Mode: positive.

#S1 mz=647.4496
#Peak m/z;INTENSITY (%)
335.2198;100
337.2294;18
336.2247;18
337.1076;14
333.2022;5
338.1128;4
Composition C36H64NaO8+; not identified further. (p = 0.98). RT 317 s.
Peak formulas, by exact mass: 333.2022 = C18H30NaO4+

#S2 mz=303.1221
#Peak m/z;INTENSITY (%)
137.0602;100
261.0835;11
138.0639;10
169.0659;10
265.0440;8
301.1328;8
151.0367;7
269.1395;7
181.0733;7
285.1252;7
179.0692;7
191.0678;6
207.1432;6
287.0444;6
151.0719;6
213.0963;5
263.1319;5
Likely formula C17H18O5 ([M+H]+, ion C17H19O5+). (p = 0.92). RT 130 s.
Ranked candidates for C17H18O5 [M+H]+: 0.33 COc1cc(CC(=O)c2ccc(OC)c(OC)c2)ccc1O; 0.03 COc1ccc(CCC(=O)c2c(O)cc(C)cc2O)cc1O; 0.64 none of these
Peak formulas, by exact mass: 137.0602 = C8H9O2+; 169.0659 = C12H9O+; 179.0692 = C10H11O3+

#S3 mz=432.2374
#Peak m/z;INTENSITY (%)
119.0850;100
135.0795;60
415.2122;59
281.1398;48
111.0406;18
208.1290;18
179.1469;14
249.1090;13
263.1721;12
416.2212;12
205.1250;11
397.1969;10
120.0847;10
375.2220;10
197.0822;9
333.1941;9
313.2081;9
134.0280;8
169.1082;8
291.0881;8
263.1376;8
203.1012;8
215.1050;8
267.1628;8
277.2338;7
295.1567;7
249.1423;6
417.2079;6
Composition C24H34NO6+; not identified further. (p = 0.92). RT 314 s.
Peak formulas, by exact mass: 119.0850 = C9H11+; 135.0795 = C9H11O+; 215.1050 = C14H15O2+; 291.0881 = C15H15O6+; 415.2122 = C24H31O6+ (loss of NH3)

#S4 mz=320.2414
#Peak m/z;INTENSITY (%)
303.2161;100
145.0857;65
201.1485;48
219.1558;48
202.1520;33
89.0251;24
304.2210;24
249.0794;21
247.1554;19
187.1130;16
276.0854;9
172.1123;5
Composition C16H34NO5+; not identified further. (p = 0.99). RT 406 s.
Peak formulas, by exact mass: 145.0857 = C7H13O3+; 172.1123 = C12H14N+; 201.1485 = C11H21O3+; 247.1554 = C12H23O5+ (loss of C4H11N); 303.2161 = C16H31O5+ (loss of NH3)

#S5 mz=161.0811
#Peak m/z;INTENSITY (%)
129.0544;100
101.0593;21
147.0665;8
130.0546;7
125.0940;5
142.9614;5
Likely formula C7H12O4 ([M+H]+, ion C7H13O4+). (p = 0.99). RT 167 s.
Ranked candidates for C7H12O4 [M+H]+: 0.12 Dimethyl glutarate, COC(=O)CCCC(=O)OC; 0.05 dimethyl 2-methylbutanedioate, COC(=O)CC(C)C(=O)OC; 0.83 none of these
Peak formulas, by exact mass: 101.0593 = C5H9O2+ (loss of C2H4O2); 129.0544 = C6H9O3+ (loss of CH4O)

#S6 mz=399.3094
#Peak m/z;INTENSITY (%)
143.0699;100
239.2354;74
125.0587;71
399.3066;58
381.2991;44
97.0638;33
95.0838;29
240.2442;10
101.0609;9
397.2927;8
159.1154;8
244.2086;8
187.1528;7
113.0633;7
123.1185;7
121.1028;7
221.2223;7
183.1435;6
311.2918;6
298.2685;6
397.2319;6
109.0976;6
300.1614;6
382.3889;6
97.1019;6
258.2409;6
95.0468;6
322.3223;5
Likely formula C23H42O5 ([M+H]+, ion C23H43O5+). (p = 0.81). RT 465 s.
Peak formulas, by exact mass: 97.0638 = C6H9O+; 97.1019 = C7H13+; 101.0609 = C5H9O2+; 125.0587 = C7H9O2+; 143.0699 = C7H11O3+; 159.1154 = C12H15+; 239.2354 = C16H31O+; 311.2918 = C20H39O2+ (loss of C3H4O3); 381.2991 = C23H41O4+ (loss of H2O); 399.3066 = C23H43O5+ precursor

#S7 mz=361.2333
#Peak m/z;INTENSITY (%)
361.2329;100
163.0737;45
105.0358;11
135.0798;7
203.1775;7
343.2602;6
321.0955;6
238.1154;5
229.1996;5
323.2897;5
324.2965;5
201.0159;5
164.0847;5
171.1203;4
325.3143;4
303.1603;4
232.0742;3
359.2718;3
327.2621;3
Composition C20H34NaO4+; not identified further. This ion alone may not settle the call. (p = 0.96). RT 373 s.
Peak formulas, by exact mass: 135.0798 = C9H11O+; 361.2329 = C20H34NaO4+ precursor

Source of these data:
Mass spectrometer: maXis
Sample metadata: run type: blank
Data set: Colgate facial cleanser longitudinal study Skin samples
Keywords: Facial cleanser, skin, temporal
MassIVE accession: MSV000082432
